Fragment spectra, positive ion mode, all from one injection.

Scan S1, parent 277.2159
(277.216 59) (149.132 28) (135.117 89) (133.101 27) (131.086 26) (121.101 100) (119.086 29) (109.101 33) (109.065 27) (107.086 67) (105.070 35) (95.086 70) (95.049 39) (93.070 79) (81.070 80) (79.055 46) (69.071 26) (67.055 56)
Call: Ion formula C18H29O2+; adduct and structure open. Estimated probability 1.00. RT 4.3 min.
Fragment ions: 67.055 C5H7+; 69.071 C5H9+; 79.055 C6H7+; 81.070 C6H9+; 93.070 C7H9+; 95.049 C6H7O+; 95.086 C7H11+; 105.070 C8H9+; 107.086 C8H11+; 109.065 C7H9O+; 109.101 C8H13+; 119.086 C9H11+; 149.132 C11H17+; 277.216 precursor

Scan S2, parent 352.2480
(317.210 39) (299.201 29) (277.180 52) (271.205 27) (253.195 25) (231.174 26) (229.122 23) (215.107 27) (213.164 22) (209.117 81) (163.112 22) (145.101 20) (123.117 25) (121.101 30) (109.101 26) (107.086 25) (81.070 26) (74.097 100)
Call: Ion formula C20H34NO4+; adduct and structure open. Estimated probability 0.99. RT 4.4 min.
Fragment ions: 81.070 C6H9+; 107.086 C8H11+; 109.101 C8H13+; 163.112 C11H15O+; 209.117 C12H17O3+; 231.174 C16H23O+; 253.195 C19H25+; 271.205 C19H27O+; 277.180 C17H25O3+; 299.201 C20H27O2+

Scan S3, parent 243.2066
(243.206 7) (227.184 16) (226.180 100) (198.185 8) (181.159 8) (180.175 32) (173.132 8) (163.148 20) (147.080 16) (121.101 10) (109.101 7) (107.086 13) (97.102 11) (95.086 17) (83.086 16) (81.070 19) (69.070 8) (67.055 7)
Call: Likely formula C13H26N2O2 ([M+H]+, ion C13H27N2O2+). Likely class: Fatty Acyls. Estimated probability 0.85. RT 4.4 min.
Fragment ions: 67.055 C5H7+; 69.070 C5H9+; 81.070 C6H9+; 83.086 C6H11+; 95.086 C7H11+; 97.102 C7H13+; 107.086 C8H11+; 109.101 C8H13+; 163.148 C12H19+; 180.175 C12H22N+; 181.159 C12H21O+; 198.185 C12H24NO+; 226.180 C13H24NO2+; 243.206 precursor
Candidates for C13H26N2O2 [M+H]+, with the chance of each: tridecanediamide, NC(=O)CCCCCCCCCCCC(N)=O, p=39%; something else, p=61%

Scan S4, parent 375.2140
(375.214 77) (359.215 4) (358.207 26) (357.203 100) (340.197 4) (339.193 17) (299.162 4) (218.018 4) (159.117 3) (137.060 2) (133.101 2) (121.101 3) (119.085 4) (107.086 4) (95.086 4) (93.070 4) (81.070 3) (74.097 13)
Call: Likely formula C20H32O5 ([M+Na]+, ion C20H32NaO5+). Estimated probability 0.97. RT 4.4 min.
Fragment ions: 357.203 C20H30NaO4+; 375.214 precursor

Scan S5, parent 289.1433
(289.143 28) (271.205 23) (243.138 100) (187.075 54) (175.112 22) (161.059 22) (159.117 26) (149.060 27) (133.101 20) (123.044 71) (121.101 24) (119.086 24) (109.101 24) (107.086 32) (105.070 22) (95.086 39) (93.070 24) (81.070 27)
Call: Likely formula C17H20O4 ([M+H]+, ion C17H21O4+). Estimated probability 0.83. RT 4.4 min.
Fragment ions: 81.070 C6H9+; 93.070 C7H9+; 95.086 C7H11+; 105.070 C8H9+; 107.086 C8H11+; 109.101 C8H13+; 119.086 C9H11+; 123.044 C7H7O2+; 149.060 C9H9O2+; 161.059 C10H9O2+; 175.112 C12H15O+; 187.075 C12H11O2+; 243.138 C16H19O2+; 289.143 precursor

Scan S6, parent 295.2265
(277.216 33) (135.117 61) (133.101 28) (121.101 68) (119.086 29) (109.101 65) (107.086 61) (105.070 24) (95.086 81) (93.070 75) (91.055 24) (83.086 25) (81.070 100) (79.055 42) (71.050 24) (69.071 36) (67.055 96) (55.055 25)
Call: Ion formula C18H31O3+; adduct and structure open. Estimated probability 1.00. RT 4.3 min.
Fragment ions: 55.055 C4H7+; 67.055 C5H7+; 69.071 C5H9+; 71.050 C4H7O+; 79.055 C6H7+; 81.070 C6H9+; 83.086 C6H11+; 91.055 C7H7+; 93.070 C7H9+; 95.086 C7H11+; 105.070 C8H9+; 107.086 C8H11+; 109.101 C8H13+; 119.086 C9H11+; 277.216 C18H29O2+

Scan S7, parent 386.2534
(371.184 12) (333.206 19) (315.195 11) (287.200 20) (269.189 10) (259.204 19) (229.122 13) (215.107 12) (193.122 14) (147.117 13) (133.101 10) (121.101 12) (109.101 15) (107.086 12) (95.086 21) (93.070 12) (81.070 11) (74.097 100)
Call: Ion formula C20H36NO6+; adduct and structure open. Estimated probability 0.99. RT 4.4 min.
Fragment ions: 81.070 C6H9+; 93.070 C7H9+; 95.086 C7H11+; 107.086 C8H11+; 109.101 C8H13+; 193.122 C12H17O2+; 287.200 C19H27O2+; 315.195 C20H27O3+; 333.206 C20H29O4+

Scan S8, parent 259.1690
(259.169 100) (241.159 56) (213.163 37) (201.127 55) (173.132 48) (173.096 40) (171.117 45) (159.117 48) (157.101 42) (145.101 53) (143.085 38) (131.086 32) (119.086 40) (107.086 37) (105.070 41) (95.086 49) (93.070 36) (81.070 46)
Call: Ion formula C17H23O2+; adduct and structure open. Estimated probability 0.98. RT 4.4 min.
Fragment ions: 81.070 C6H9+; 93.070 C7H9+; 95.086 C7H11+; 105.070 C8H9+; 107.086 C8H11+; 119.086 C9H11+; 143.085 C11H11+; 157.101 C12H13+; 171.117 C13H15+; 173.096 C12H13O+; 173.132 C13H17+; 201.127 C14H17O+; 213.163 C16H21+; 241.159 C17H21O+; 259.169 precursor

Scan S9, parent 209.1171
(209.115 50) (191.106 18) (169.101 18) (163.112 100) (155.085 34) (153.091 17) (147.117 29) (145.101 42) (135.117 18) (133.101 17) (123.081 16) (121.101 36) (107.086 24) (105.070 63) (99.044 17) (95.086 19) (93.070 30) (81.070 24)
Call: Unassigned. RT 4.4 min.

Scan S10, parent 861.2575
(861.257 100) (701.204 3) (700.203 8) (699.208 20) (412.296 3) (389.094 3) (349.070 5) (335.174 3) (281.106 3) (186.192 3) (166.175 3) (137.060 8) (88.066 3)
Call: Unknown. RT 4.3 min.

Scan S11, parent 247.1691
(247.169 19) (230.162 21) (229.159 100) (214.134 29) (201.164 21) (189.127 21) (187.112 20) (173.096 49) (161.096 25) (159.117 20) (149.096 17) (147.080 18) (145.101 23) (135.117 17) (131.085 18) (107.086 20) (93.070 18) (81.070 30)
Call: Ion formula C16H23O2+; adduct and structure open. May be an in-source fragment. Estimated probability 1.00. RT 4.4 min.
Fragment ions: 81.070 C6H9+; 93.070 C7H9+; 107.086 C8H11+; 147.080 C10H11O+; 149.096 C10H13O+; 161.096 C11H13O+; 173.096 C12H13O+; 187.112 C13H15O+; 189.127 C13H17O+; 201.164 C15H21+; 214.134 C15H18O+•; 229.159 C16H21O+; 247.169 precursor

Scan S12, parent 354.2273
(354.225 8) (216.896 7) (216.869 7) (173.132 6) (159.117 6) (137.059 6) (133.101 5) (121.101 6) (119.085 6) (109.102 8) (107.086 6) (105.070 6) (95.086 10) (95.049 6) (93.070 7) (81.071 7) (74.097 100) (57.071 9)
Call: Ion formula C19H32NO5+; adduct and structure open. Estimated probability 0.97. RT 4.3 min.
Fragment ions: 57.071 C4H9+; 81.071 C6H9+; 93.070 C7H9+; 95.049 C6H7O+; 95.086 C7H11+; 105.070 C8H9+; 107.086 C8H11+; 109.102 C8H13+; 119.085 C9H11+; 137.059 C8H9O2+; 173.132 C13H17+; 354.225 precursor

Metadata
Source given for the study: environmental samples
MS platform: Q Exactive HF
Study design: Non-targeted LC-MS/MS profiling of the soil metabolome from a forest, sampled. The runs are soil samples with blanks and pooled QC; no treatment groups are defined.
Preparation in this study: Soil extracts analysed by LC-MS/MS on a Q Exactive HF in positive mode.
Material: forest soil
Method: positive mode LC-MS/MS, Q Exactive HF
Setting: forest
Project: Tuebingen Forest Soil Meta-Metabolome
Keywords: Soil, Meta-Metabolome
